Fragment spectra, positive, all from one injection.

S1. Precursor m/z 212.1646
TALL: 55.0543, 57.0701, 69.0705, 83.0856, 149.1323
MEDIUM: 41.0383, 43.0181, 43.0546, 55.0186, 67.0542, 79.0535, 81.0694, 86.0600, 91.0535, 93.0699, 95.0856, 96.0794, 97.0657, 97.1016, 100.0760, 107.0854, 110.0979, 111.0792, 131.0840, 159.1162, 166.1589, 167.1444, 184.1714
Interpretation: Composition C12H22NO2+; not identified further.
Fragment ions: 41.0383 C3H5+ (loss of C9H17NO2); 43.0181 C2H3O+ (loss of C10H19NO); 43.0546 C3H7+ (loss of C9H15NO2); 55.0186 C3H3O+ (loss of C9H19NO); 55.0543 C4H7+ (loss of C8H15NO2); 57.0701 C4H9+ (loss of C8H13NO2); 67.0542 C5H7+ (loss of C7H15NO2); 69.0705 C5H9+ (loss of C7H13NO2); 79.0535 C6H7+ (loss of C6H15NO2); 81.0694 C6H9+ (loss of C6H13NO2); 83.0856 C6H11+ (loss of C6H11NO2); 86.0600 C4H8NO+ (loss of C8H14O); 91.0535 C7H7+ (loss of C5H15NO2); 93.0699 C7H9+ (loss of C5H13NO2); 95.0856 C7H11+ (loss of C5H11NO2); 97.1016 C7H13+ (loss of C5H9NO2); 100.0760 C5H10NO+ (loss of C7H12O); 107.0854 C8H11+ (loss of C4H11NO2); 149.1323 C11H17+ (loss of CH5NO2); 159.1162 C12H15+ (loss of 2 H2O + NH3); 166.1589 C11H20N+ (loss of CH2O2)

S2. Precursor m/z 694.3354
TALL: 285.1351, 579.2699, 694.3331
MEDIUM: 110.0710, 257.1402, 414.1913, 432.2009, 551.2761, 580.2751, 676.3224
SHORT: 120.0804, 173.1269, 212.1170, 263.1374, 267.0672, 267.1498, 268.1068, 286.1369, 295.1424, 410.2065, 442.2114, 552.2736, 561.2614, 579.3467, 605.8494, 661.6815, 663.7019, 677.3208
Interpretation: Ion C38H44N7O6+, likely [M+H]+ of C38H43N7O6; structure open. Likely class: Polypeptides.
Fragment ions: 110.0710 C5H8N3+; 212.1170 C13H14N3+; 257.1402 C14H17N4O+; 285.1351 C15H17N4O2+; 432.2009 C24H26N5O3+; 442.2114 C27H28N3O3+; 579.2699 C33H35N6O4+ (loss of C5H9NO2); 676.3224 C38H42N7O5+ (loss of H2O); 694.3331 C38H44N7O6+ (precursor)

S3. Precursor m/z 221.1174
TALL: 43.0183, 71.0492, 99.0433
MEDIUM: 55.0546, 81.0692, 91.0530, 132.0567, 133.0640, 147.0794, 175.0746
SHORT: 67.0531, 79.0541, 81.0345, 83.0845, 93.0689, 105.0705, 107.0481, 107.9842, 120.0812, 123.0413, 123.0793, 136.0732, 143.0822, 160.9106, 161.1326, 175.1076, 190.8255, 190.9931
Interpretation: Ion C13H17O3+, likely [M+H]+ of C13H16O3; structure open.
Fragment ions: 43.0183 C2H3O+ (loss of C11H14O2); 55.0546 C4H7+ (loss of C9H10O3); 67.0531 C5H7+ (loss of C8H10O3); 71.0492 C4H7O+ (loss of C9H10O2); 79.0541 C6H7+ (loss of C7H10O3); 81.0692 C6H9+ (loss of C7H8O3); 83.0845 C6H11+ (loss of C7H6O3); 99.0433 C5H7O2+ (loss of C8H10O); 105.0705 C8H9+ (loss of C5H8O3); 107.0481 C7H7O+ (loss of C6H10O2); 133.0640 C9H9O+ (loss of C4H8O2); 147.0794 C10H11O+ (loss of C3H6O2); 175.0746 C11H11O2+ (loss of C2H6O)

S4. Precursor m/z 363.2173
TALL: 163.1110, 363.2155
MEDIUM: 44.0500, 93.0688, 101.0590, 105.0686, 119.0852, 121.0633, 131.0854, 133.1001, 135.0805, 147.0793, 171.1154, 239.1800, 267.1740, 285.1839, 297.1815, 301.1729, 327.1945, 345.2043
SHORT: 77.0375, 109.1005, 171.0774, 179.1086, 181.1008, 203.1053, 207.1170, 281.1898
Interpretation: Composition C21H31O5+; not identified further.
Fragment ions: 77.0375 C6H5+; 93.0688 C7H9+; 101.0590 C5H9O2+; 109.1005 C8H13+; 119.0852 C9H11+; 131.0854 C10H11+; 133.1001 C10H13+; 135.0805 C9H11O+; 147.0793 C10H11O+; 163.1110 C11H15O+; 181.1008 C14H13+ (loss of C7H18O5); 239.1800 C18H23+ (loss of C3H8O5); 267.1740 C19H23O+ (loss of C2H8O4); 281.1898 C20H25O+ (loss of CH6O4); 285.1839 C19H25O2+ (loss of C2H6O3); 327.1945 C21H27O3+ (loss of 2 H2O); 345.2043 C21H29O4+ (loss of H2O); 363.2155 C21H31O5+ (precursor)
Possible structures for C21H30O5 [M+H]+ (probability): Hydrocortisone, CC12CCC(=O)C=C1CCC1C2C(O)CC2(C)C1CCC2(O)C(=O)CO: 0.23; none of these: 0.77

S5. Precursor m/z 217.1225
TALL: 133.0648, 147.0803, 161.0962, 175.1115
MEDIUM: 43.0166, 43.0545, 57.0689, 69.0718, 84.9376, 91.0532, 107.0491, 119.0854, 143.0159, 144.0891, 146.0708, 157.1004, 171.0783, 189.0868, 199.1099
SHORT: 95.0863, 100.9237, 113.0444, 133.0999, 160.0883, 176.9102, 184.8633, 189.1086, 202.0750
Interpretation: Composition C14H17O2+; not identified further.
Fragment ions: 43.0545 C3H7+ (loss of C11H10O2); 57.0689 C4H9+ (loss of C10H8O2); 91.0532 C7H7+ (loss of C7H10O2); 95.0863 C7H11+ (loss of C7H6O2); 107.0491 C7H7O+ (loss of C7H10O); 119.0854 C9H11+ (loss of C5H6O2); 133.0648 C9H9O+ (loss of C5H8O); 147.0803 C10H11O+ (loss of C4H6O); 157.1004 C12H13+ (loss of C2H4O2); 161.0962 C11H13O+ (loss of C3H4O); 175.1115 C12H15O+ (loss of C2H2O)

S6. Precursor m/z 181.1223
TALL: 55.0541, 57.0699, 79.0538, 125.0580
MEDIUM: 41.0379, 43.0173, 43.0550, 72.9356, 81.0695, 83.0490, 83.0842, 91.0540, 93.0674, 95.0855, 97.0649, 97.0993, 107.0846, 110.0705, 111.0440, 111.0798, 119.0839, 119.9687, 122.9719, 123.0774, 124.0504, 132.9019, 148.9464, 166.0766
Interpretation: Ion C11H17O2+, likely [M+H]+ of C11H16O2; structure open.
Fragment ions: 41.0379 C3H5+ (loss of C8H12O2); 43.0173 C2H3O+ (loss of C9H14O); 43.0550 C3H7+ (loss of C8H10O2); 55.0541 C4H7+ (loss of C7H10O2); 57.0699 C4H9+ (loss of C7H8O2); 79.0538 C6H7+ (loss of C5H10O2); 81.0695 C6H9+ (loss of C5H8O2); 83.0490 C5H7O+ (loss of C6H10O); 91.0540 C7H7+ (loss of C4H10O2); 95.0855 C7H11+ (loss of C4H6O2); 97.0649 C6H9O+ (loss of C5H8O); 107.0846 C8H11+ (loss of C3H6O2); 111.0440 C6H7O2+ (loss of C5H10); 111.0798 C7H11O+ (loss of C4H6O)
Possible structures for C11H16O2 [M+H]+ (probability): Dihydroactinidiolide, CC1(C)CCCC2(C)OC(=O)C=C12: 0.20; 3-hexyl-5-methylidenefuran-2-one, C=C1C=C(CCCCCC)C(=O)O1: 0.09; 5-heptylidenefuran-2-one, CCCCCCC=C1C=CC(=O)O1: 0.05; 3-[(E)-hept-1-enyl]-2H-furan-5-one, CCCCCC=CC1=CC(=O)OC1: 0.03; none of these: 0.63

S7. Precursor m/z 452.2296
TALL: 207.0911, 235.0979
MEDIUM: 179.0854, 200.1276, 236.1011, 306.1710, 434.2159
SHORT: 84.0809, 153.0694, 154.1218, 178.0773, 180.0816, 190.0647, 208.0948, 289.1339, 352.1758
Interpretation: Valeryl-4-hydroxyvalsartan, C24H29N5O4, [M+H]+, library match (level 2). SMILES CC(O)CCC(=O)N(Cc1ccc(-c2ccccc2-c2nn[nH]n2)cc1)C(C(=O)O)C(C)C. Class: Carboxylic acids and derivatives. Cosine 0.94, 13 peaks.
Fragment ions: 84.0809 C5H10N+; 154.1218 C9H16NO+; 179.0854 C14H11+; 190.0647 C14H8N+; 200.1276 C10H18NO3+; 207.0911 C14H11N2+; 235.0979 C14H11N4+; 306.1710 C18H20N5+ (loss of C6H10O4); 352.1758 C19H22N5O2+ (loss of C5H8O2)

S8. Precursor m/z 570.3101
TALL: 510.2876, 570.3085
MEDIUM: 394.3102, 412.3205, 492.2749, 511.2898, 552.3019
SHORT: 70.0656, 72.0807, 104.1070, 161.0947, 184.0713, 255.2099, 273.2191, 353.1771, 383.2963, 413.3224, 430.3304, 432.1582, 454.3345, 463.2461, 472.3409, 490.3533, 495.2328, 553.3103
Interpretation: Ion C29H48NO8S+, likely [M+H]+ of C29H47NO8S; structure open. Likely class: Steroids and steroid derivatives.
Fragment ions: 104.1070 C5H14NO+; 353.1771 C19H29O4S+; 394.3102 C27H40NO+ (loss of C2H8O7S); 412.3205 C27H42NO2+ (loss of C2H6O6S); 430.3304 C27H44NO3+ (loss of C2H4O5S); 490.3533 C29H48NO5+ (loss of SO3); 510.2876 C27H44NO6S+ (loss of C2H4O2); 570.3085 C29H48NO8S+ (precursor)

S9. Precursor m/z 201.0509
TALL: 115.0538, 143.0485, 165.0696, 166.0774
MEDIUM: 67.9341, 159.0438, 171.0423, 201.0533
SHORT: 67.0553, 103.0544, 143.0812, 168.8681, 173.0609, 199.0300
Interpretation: Unassigned.

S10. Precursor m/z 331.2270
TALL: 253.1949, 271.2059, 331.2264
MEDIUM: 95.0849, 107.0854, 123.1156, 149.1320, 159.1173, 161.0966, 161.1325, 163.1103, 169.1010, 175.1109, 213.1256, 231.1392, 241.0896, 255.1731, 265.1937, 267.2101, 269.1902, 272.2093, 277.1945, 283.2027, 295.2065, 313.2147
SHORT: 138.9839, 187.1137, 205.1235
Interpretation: Composition C21H31O3+; not identified further.
Fragment ions: 95.0849 C7H11+; 107.0854 C8H11+; 149.1320 C11H17+ (loss of C10H14O3); 159.1173 C12H15+ (loss of C9H16O3); 161.0966 C11H13O+ (loss of C10H18O2); 161.1325 C12H17+ (loss of C9H14O3); 169.1010 C13H13+ (loss of C8H18O3); 175.1109 C12H15O+ (loss of C9H16O2); 253.1949 C19H25+ (loss of C2H6O3); 255.1731 C18H23O+ (loss of C3H8O2); 265.1937 C20H25+ (loss of CH6O3); 267.2101 C20H27+ (loss of CH2O2 + H2O); 269.1902 C19H25O+ (loss of C2H6O2); 271.2059 C19H27O+ (loss of C2H4O2); 277.1945 C21H25+ (loss of 3 H2O); 313.2147 C21H29O2+ (loss of H2O); 331.2264 C21H31O3+ (precursor)

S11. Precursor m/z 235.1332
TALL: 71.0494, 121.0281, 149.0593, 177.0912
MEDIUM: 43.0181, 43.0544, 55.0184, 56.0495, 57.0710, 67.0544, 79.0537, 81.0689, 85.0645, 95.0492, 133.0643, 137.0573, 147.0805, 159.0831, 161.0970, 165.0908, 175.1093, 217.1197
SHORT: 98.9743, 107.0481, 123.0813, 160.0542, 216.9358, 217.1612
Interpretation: Composition C14H19O3+; not identified further. Likely class: Organooxygen compounds.
Fragment ions: 43.0181 C2H3O+ (loss of C12H16O2); 43.0544 C3H7+ (loss of C11H12O3); 55.0184 C3H3O+ (loss of C11H16O2); 67.0544 C5H7+ (loss of C9H12O3); 71.0494 C4H7O+ (loss of C10H12O2); 79.0537 C6H7+ (loss of C8H12O3); 81.0689 C6H9+ (loss of C8H10O3); 85.0645 C5H9O+ (loss of C9H10O2); 95.0492 C6H7O+ (loss of C8H12O2); 107.0481 C7H7O+ (loss of C7H12O2); 121.0281 C7H5O2+ (loss of C7H14O); 123.0813 C8H11O+ (loss of C6H8O2); 133.0643 C9H9O+ (loss of C5H10O2); 147.0805 C10H11O+ (loss of C4H8O2); 149.0593 C9H9O2+ (loss of C5H10O); 165.0908 C10H13O2+ (loss of C4H6O); 177.0912 C11H13O2+ (loss of C3H6O)

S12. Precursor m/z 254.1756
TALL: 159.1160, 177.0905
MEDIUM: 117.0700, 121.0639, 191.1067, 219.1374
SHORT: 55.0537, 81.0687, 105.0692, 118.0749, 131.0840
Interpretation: Ion C14H24NO3+, likely [M+NH4]+ of C14H20O3; structure open. Likely class: Prenol lipids.
Fragment ions: 105.0692 C8H9+ (loss of C6H15NO3); 117.0700 C9H9+ (loss of C5H15NO3); 121.0639 C8H9O+ (loss of C6H15NO2); 159.1160 C12H15+ (loss of C2H9NO3); 177.0905 C11H13O2+ (loss of C3H11NO); 191.1067 C12H15O2+ (loss of C2H9NO); 219.1374 C14H19O2+ (loss of H2O + NH3)

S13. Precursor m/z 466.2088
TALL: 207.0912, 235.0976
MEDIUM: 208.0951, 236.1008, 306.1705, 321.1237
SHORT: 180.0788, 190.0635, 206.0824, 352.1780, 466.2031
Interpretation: Ion C24H28N5O5+, likely [M+H]+ of C24H27N5O5; structure open. Likely class: Carboxylic acids and derivatives.
Fragment ions: 207.0912 C14H11N2+; 235.0976 C14H11N4+; 321.1237 C19H17N2O3+ (loss of C5H11N3O2); 466.2031 C24H28N5O5+ (precursor)
Possible structures for C24H27N5O5 [M+H]+ (probability): CC(C)C(C(=O)O)N(Cc1ccc(-c2ccccc2-c2nn[nH]n2)cc1)C(=O)CCCC(=O)O (in silico): 0.22; none of these: 0.78

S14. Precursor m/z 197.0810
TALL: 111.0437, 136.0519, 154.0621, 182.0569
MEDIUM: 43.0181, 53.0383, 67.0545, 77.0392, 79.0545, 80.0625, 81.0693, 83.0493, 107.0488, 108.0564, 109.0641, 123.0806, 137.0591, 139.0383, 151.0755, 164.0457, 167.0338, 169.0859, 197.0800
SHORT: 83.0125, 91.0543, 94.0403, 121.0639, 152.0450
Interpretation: Ion C10H13O4+, likely [M+H]+ of C10H12O4; structure open.
Fragment ions: 43.0181 C2H3O+ (loss of C8H10O3); 53.0383 C4H5+ (loss of C6H8O4); 67.0545 C5H7+ (loss of C5H6O4); 77.0392 C6H5+ (loss of C4H8O4); 79.0545 C6H7+ (loss of C4H6O4); 81.0693 C6H9+ (loss of C4H4O4); 83.0125 C4H3O2+ (loss of C6H10O2); 83.0493 C5H7O+ (loss of C5H6O3); 107.0488 C7H7O+ (loss of C3H6O3); 108.0564 C7H8O+•; 109.0641 C7H9O+ (loss of C3H4O3); 111.0437 C6H7O2+ (loss of C4H6O2); 121.0639 C8H9O+ (loss of C2H4O3); 123.0806 C8H11O+ (loss of C2H2O3); 136.0519 C8H8O2+•; 137.0591 C8H9O2+ (loss of C2H4O2); 139.0383 C7H7O3+ (loss of C3H6O); 151.0755 C9H11O2+ (loss of CH2O2); 154.0621 C8H10O3+•; 164.0457 C9H8O3+•; 167.0338 C8H7O4+ (loss of C2H6); 169.0859 C9H13O3+ (loss of CO); 182.0569 C9H10O4+•; 197.0800 C10H13O4+ (precursor)
Possible structures for C10H12O4 [M+H]+ (probability): 2,6-dimethoxy-3,5-dimethylcyclohexa-2,5-diene-1,4-dione, COC1=C(C)C(=O)C(C)=C(OC)C1=O: 0.07; 4,5-dimethoxy-3,6-dimethylcyclohexa-3,5-diene-1,2-dione, COC1=C(C)C(=O)C(=O)C(C)=C1OC: 0.04; none of these: 0.89

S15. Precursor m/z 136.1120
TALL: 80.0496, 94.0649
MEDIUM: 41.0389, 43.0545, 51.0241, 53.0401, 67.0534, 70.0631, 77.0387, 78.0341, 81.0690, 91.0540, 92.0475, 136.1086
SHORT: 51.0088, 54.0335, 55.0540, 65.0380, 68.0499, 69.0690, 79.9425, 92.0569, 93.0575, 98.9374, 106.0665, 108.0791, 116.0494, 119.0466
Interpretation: Composition C9H14N+; not identified further.
Fragment ions: 41.0389 C3H5+ (loss of C6H9N); 43.0545 C3H7+ (loss of C6H7N); 55.0540 C4H7+ (loss of C5H7N); 67.0534 C5H7+ (loss of C4H7N); 68.0499 C4H6N+ (loss of C5H8); 69.0690 C5H9+ (loss of C4H5N); 77.0387 C6H5+ (loss of C3H9N); 78.0341 C5H4N+ (loss of C4H10); 80.0496 C5H6N+ (loss of C4H8); 81.0690 C6H9+ (loss of C3H5N); 91.0540 C7H7+ (loss of C2H7N); 94.0649 C6H8N+ (loss of C3H6)

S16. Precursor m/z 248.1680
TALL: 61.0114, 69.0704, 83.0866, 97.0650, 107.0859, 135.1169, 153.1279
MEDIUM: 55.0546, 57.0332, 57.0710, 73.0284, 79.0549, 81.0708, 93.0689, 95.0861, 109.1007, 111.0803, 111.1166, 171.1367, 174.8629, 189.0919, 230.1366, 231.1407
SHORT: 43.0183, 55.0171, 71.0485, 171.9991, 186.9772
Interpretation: Composition C12H26NO2S+; not identified further.
Fragment ions: 43.0183 C2H3O+; 55.0171 C3H3O+ (loss of C9H23NOS); 55.0546 C4H7+ (loss of C8H19NO2S); 57.0332 C3H5O+ (loss of C9H21NOS); 61.0114 C2H5S+ (loss of C10H21NO2); 69.0704 C5H9+ (loss of C7H17NO2S); 71.0485 C4H7O+ (loss of C8H19NOS); 73.0284 C3H5O2+ (loss of C9H21NS); 79.0549 C6H7+ (loss of C6H19NO2S); 93.0689 C7H9+ (loss of C5H17NO2S); 95.0861 C7H11+ (loss of C5H15NO2S); 97.0650 C6H9O+ (loss of C6H17NOS); 107.0859 C8H11+ (loss of C4H15NO2S); 109.1007 C8H13+ (loss of C4H13NO2S); 111.0803 C7H11O+ (loss of C5H15NOS); 111.1166 C8H15+ (loss of C4H11NO2S); 135.1169 C10H15+ (loss of C2H11NO2S); 153.1279 C10H17O+ (loss of C2H9NOS); 231.1407 C12H23O2S+ (loss of NH3)

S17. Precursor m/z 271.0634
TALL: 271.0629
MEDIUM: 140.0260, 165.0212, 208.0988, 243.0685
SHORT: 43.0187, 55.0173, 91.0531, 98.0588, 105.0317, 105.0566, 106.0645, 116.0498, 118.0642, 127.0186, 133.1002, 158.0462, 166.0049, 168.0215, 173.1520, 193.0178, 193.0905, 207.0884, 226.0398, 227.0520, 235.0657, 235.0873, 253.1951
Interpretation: Putatively Nordiazepam (C15H11ClN2O, [M+H]+): O=C1CN=C(c2ccccc2)c2cc(Cl)ccc2N1. Belongs to Organoheterocyclic compounds > Benzodiazepines. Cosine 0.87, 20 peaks.
Fragment ions: 106.0645 C7H8N+ (loss of C8H4ClNO); 116.0498 C8H6N+ (loss of C7H6ClNO); 118.0642 C8H8N+ (loss of C7H4ClNO); 140.0260 C7H7ClN+ (loss of C8H5NO); 165.0212 C8H6ClN2+ (loss of C7H6O); 166.0049 C8H5ClNO+ (loss of C7H7N); 168.0215 C8H7ClNO+ (loss of C7H5N); 208.0988 C14H12N2+•; 243.0685 C14H12ClN2+ (loss of CO); 271.0629 C15H12ClN2O+ (precursor)

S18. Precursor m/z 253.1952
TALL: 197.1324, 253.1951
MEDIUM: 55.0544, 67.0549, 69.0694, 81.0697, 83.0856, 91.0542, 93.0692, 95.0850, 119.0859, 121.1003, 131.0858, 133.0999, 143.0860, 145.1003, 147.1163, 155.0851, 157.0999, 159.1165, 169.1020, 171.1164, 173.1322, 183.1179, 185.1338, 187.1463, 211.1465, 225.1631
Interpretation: Composition C19H25+; not identified further.
Fragment ions: 55.0544 C4H7+ (loss of C15H18); 67.0549 C5H7+ (loss of C14H18); 69.0694 C5H9+ (loss of C14H16); 81.0697 C6H9+ (loss of C13H16); 83.0856 C6H11+ (loss of C13H14); 91.0542 C7H7+ (loss of C12H18); 93.0692 C7H9+ (loss of C12H16); 95.0850 C7H11+ (loss of C12H14); 119.0859 C9H11+ (loss of C10H14); 121.1003 C9H13+ (loss of C10H12); 131.0858 C10H11+ (loss of C9H14); 143.0860 C11H11+ (loss of C8H14); 145.1003 C11H13+ (loss of C8H12); 147.1163 C11H15+ (loss of C8H10); 155.0851 C12H11+ (loss of C7H14); 159.1165 C12H15+ (loss of C7H10); 171.1164 C13H15+ (loss of C6H10); 173.1322 C13H17+ (loss of C6H8); 197.1324 C15H17+ (loss of C4H8); 225.1631 C17H21+ (loss of C2H4); 253.1951 C19H25+ (precursor)

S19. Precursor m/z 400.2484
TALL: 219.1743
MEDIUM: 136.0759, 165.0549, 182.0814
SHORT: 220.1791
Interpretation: Ion C24H34NO4+, likely [M+H]+ of C24H33NO4; structure open. Likely class: Carboxylic acids and derivatives.
Fragment ions: 136.0759 C8H10NO+; 165.0549 C9H9O3+; 182.0814 C9H12NO3+; 219.1743 C15H23O+ (loss of C9H11NO3)
Possible structures for C24H33NO4 [M+H]+ (probability): CC(C)(C)c1cc(CNC(Cc2ccc(O)cc2)C(=O)O)cc(C(C)(C)C)c1O (in silico): 0.21; none of these: 0.79

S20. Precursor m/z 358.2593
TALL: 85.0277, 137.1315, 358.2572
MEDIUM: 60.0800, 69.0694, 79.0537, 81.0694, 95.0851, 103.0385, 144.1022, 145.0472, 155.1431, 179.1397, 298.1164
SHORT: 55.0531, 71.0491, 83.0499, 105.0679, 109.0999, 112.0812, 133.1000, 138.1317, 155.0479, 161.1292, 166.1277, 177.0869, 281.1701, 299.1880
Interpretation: Lipid: CAR 12:1;O (C19H35NO5, [M+H]+).
Fragment ions: 60.0800 C3H10N+; 69.0694 C5H9+; 71.0491 C4H7O+; 79.0537 C6H7+; 81.0694 C6H9+; 85.0277 C4H5O2+; 95.0851 C7H11+; 103.0385 C4H7O3+; 137.1315 C10H17+; 144.1022 C7H14NO2+; 155.1431 C10H19O+; 358.2572 C19H36NO5+ (precursor)

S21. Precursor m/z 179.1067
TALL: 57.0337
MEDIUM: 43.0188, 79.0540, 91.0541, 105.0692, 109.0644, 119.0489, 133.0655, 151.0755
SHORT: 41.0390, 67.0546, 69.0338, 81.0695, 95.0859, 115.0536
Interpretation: Ion C11H15O2+, likely [M+H]+ of C11H14O2; structure open.
Fragment ions: 57.0337 C3H5O+ (loss of C8H10O); 69.0338 C4H5O+ (loss of C7H10O); 79.0540 C6H7+ (loss of C5H8O2); 91.0541 C7H7+ (loss of C4H8O2); 105.0692 C8H9+ (loss of C3H6O2); 109.0644 C7H9O+ (loss of C4H6O); 119.0489 C8H7O+ (loss of C3H8O); 133.0655 C9H9O+ (loss of C2H6O); 151.0755 C9H11O2+ (loss of C2H4)

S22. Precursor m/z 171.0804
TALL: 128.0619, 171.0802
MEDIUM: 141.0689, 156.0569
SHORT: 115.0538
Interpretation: Composition C12H11O+; not identified further.
Fragment ions: 115.0538 C9H7+ (loss of C3H4O); 128.0619 C10H8+•; 141.0689 C11H9+ (loss of CH2O); 156.0569 C11H8O+•; 171.0802 C12H11O+ (precursor)

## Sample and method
Organism: Homo sapiens
Instrument: 6545 Q-TOF LC/MS
This injection: dose: 40 uL injection
Dataset: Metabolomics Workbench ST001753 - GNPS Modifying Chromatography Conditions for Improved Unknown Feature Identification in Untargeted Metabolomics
